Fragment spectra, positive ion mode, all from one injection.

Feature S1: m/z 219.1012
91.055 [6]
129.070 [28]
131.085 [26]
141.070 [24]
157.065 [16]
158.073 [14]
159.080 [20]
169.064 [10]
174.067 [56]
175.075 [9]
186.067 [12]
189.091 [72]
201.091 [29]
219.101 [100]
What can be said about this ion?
The ion is C13H15O3+. Confidence 1.00. Collision energy 27.5.

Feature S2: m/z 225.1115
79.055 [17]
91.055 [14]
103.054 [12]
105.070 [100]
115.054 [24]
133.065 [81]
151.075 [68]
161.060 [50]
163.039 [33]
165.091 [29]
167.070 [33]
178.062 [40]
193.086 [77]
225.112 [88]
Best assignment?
Likely formula C12H16O4 ([M+H]+, ion C12H17O4+). Confidence 0.84. Collision energy 27.5.

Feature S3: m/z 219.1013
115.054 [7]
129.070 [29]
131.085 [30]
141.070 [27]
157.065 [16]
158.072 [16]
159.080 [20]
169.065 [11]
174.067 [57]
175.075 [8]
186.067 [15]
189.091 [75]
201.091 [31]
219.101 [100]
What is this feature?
The ion is C13H15O3+. Confidence 1.00. Collision energy 27.5.

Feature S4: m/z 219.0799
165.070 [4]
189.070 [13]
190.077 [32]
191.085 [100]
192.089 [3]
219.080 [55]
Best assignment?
The ion is C16H11O+. Confidence 1.00. Collision energy 27.5.

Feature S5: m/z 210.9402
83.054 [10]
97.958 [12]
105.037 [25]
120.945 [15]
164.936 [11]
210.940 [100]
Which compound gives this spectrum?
Not annotated. Collision energy 27.5.

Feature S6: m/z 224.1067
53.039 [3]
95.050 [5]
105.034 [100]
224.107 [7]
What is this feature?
The ion is C15H14NO+. Confidence 0.98. Collision energy 27.5.

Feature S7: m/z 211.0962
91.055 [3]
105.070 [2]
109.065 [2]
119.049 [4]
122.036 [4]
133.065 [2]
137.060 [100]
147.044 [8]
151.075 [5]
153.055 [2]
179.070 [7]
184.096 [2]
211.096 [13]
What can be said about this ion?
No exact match. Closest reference: 2,6-Dimethoxy-4-methylphenol, COc1cc(C)cc(OC)c1O ([M+H]+ 169.0859), shifted by +42.0106 (+C2H2O). Ion C11H15O4+, neutral C11H14O4. Treat the relationship as a lead only. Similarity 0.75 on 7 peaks. Collision energy 27.5.

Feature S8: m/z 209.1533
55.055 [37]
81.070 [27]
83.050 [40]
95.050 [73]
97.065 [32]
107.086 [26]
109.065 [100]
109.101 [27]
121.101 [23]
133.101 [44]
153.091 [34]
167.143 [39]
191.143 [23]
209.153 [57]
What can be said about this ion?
The ion is C13H21O2+. Confidence 1.00. Collision energy 27.5.

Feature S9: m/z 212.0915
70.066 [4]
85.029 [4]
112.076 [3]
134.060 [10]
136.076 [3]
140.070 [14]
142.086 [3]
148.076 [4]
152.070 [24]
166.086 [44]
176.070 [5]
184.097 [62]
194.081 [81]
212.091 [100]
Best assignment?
Likely formula C10H13NO4 ([M+H]+, ion C10H14NO4+). Confidence 0.84. Collision energy 27.5.

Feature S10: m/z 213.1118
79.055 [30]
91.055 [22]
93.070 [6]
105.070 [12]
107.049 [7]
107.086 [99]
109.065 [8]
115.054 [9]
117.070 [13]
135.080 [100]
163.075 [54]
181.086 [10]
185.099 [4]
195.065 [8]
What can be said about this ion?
Likely formula C11H16O4 ([M+H]+, ion C11H17O4+). Confidence 0.95. Collision energy 27.5.

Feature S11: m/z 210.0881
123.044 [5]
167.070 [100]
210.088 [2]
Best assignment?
Unassigned. Collision energy 27.5.

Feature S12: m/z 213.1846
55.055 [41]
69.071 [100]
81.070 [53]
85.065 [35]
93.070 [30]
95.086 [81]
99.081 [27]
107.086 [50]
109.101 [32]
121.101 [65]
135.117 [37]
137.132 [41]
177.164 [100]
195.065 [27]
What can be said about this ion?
Likely formula C13H24O2 ([M+H]+, ion C13H25O2+). Confidence 0.89. Collision energy 27.5.

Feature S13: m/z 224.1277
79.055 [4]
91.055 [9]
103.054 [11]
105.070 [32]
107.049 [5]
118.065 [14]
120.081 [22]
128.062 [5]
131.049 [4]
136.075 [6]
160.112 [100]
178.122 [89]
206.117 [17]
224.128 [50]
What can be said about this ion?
The ion is C12H18NO3+. Class: Carboxylic acids and derivatives. Confidence 1.00. Collision energy 27.5.

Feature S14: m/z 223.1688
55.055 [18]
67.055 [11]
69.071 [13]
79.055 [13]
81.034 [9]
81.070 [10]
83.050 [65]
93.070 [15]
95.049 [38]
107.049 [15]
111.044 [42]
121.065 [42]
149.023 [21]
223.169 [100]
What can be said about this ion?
The ion is C14H23O2+. Confidence 0.99. Collision energy 27.5.

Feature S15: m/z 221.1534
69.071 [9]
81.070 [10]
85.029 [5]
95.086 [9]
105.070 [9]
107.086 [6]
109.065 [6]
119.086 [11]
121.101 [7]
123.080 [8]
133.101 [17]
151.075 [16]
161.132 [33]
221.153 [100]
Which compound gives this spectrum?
The ion is C14H21O2+. Confidence 0.99. Collision energy 27.5.

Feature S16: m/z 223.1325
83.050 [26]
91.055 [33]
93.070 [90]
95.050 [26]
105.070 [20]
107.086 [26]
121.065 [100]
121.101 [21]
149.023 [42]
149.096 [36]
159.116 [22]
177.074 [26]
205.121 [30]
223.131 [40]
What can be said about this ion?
The ion is C13H19O3+. Confidence 1.00. Collision energy 27.5.

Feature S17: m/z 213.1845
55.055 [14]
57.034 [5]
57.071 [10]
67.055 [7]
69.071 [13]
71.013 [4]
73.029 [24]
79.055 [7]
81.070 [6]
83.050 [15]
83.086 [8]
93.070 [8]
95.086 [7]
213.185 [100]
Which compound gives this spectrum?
The ion is C13H25O2+. Confidence 0.99. Collision energy 27.5.

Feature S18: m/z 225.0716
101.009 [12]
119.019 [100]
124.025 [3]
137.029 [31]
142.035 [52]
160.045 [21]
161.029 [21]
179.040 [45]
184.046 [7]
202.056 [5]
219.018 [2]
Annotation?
No confident match or formula. Collision energy 27.5.

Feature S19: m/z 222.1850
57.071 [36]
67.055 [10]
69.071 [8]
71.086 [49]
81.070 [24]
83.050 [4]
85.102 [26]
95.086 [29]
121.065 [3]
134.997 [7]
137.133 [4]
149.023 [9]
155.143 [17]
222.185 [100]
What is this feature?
The ion is C14H24NO+. Confidence 0.96. Collision energy 27.5.

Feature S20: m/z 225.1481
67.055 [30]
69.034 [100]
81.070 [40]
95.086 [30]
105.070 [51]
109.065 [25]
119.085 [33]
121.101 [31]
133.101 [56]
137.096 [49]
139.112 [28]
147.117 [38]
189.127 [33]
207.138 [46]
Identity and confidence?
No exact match. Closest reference: Walleminone, C=C1CC(O)C(O)C(C)C(=O)CC2C1CC2(C)C ([M+H]+ 253.1798), shifted by -28.0313 (-C2H4). Formula C13H20O3, [M+H]+. The formula is firmer than the structure. Collision energy 27.5.

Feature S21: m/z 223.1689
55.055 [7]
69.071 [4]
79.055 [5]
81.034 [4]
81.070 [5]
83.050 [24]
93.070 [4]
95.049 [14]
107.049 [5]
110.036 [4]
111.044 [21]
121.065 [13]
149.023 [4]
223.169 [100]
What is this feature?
The ion is C14H23O2+. Confidence 0.99. Collision energy 27.5.

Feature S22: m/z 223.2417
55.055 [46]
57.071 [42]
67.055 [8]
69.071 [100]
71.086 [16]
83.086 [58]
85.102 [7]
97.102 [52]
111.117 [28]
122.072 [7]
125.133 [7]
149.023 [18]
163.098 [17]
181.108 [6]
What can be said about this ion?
The ion is C16H31+. Confidence 1.00. Collision energy 27.5.

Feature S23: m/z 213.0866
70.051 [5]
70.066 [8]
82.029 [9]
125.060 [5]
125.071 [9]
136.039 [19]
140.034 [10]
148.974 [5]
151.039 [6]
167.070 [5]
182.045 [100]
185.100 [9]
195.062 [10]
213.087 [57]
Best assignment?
Likely formula C9H12N2O4 ([M+H]+, ion C9H13N2O4+). Confidence 0.76. Collision energy 27.5.

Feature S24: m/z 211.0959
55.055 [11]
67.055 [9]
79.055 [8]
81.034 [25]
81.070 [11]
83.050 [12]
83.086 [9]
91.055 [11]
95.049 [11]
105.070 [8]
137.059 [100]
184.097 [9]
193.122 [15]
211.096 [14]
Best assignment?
Likely formula C11H14O4 ([M+H]+, ion C11H15O4+). Confidence 0.92. Collision energy 27.5.
Structure candidates for C11H14O4 [M+H]+, most likely first: COC(=O)CCc1ccc(O)c(OC)c1: 0.43; none of these: 0.57

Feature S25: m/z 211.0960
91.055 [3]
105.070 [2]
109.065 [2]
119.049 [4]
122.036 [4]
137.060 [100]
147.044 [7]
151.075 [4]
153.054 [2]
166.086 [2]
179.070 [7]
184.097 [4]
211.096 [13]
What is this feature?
Likely formula C11H14O4 ([M+H]+, ion C11H15O4+). Class: Phenols. Confidence 0.85. Collision energy 27.5.
Structure candidates for C11H14O4 [M+H]+, most likely first: COC(=O)CCc1ccc(O)c(OC)c1: 0.49; none of these: 0.51

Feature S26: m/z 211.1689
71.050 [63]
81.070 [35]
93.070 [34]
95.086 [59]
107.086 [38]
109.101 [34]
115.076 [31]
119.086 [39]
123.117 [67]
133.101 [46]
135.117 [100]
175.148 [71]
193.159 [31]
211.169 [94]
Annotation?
Likely formula C13H22O2 ([M+H]+, ion C13H23O2+). Confidence 0.97. Collision energy 27.5.

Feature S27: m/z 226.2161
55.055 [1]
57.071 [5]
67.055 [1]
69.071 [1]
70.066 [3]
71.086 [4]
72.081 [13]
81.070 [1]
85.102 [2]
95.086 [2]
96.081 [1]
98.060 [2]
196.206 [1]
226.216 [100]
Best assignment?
Likely formula C14H27NO ([M+H]+, ion C14H28NO+). Confidence 0.97. Collision energy 27.5.
Structure candidates for C14H27NO [M+H]+, most likely first: 1-(dimethylamino)dodec-1-en-3-one, CCCCCCCCCC(=O)C=CN(C)C: 0.37; 4-decyl-3-methyl-2H-1,3-oxazole, CCCCCCCCCCC1=COCN1C: 0.04; none of these: 0.59

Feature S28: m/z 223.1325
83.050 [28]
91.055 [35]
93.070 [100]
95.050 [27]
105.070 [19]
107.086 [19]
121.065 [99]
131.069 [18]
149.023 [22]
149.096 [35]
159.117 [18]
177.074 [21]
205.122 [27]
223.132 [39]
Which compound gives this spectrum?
The ion is C13H19O3+. Confidence 1.00. Collision energy 27.5.

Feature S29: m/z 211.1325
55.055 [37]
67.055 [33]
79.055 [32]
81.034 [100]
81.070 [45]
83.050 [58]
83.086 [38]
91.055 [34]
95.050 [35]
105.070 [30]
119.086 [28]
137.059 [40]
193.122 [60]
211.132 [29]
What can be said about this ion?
The ion is C12H19O3+. Confidence 1.00. Collision energy 27.5.

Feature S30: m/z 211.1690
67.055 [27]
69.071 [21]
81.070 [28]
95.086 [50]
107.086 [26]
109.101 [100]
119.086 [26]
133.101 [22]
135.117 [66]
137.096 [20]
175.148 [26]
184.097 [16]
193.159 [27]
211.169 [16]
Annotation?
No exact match. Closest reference: 12-Hydroxy lauric acid, O=C(O)CCCCCCCCCCCO ([M+H-H2O]+ 199.1693), shifted by +12.0000 (+C). That gives C13H23O2+. The scaffold is a hypothesis. Collision energy 27.5.

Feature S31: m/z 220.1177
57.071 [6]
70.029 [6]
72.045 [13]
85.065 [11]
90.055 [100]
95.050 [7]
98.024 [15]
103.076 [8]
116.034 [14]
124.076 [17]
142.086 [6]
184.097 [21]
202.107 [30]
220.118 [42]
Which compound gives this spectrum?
Level 2: pantothenic acid | C9H17NO5 | [M+H]+ | CC(C)(CO)C(O)C(=O)NCCC(=O)O. Class: Organic oxygen compounds / Organooxygen compounds. Collision energy 27.5.

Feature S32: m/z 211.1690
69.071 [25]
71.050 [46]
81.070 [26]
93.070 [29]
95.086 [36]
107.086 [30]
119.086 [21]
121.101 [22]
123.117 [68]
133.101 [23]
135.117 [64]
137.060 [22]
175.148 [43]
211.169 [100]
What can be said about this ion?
Likely formula C13H22O2 ([M+H]+, ion C13H23O2+). Confidence 0.97. Collision energy 27.5.

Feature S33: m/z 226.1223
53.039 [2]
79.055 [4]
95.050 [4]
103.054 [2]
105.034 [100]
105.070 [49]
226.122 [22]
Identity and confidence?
Level 2: N-phenethylbenzamide | C15H15NO | [M+H]+ | O=C(NCCc1ccccc1)c1ccccc1. Belongs to Benzene and substituted derivatives. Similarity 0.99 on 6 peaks. Collision energy 27.5.

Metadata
Species named by the depositors: Houttuynia cordata
Acquired on: Q Exactive
Dataset: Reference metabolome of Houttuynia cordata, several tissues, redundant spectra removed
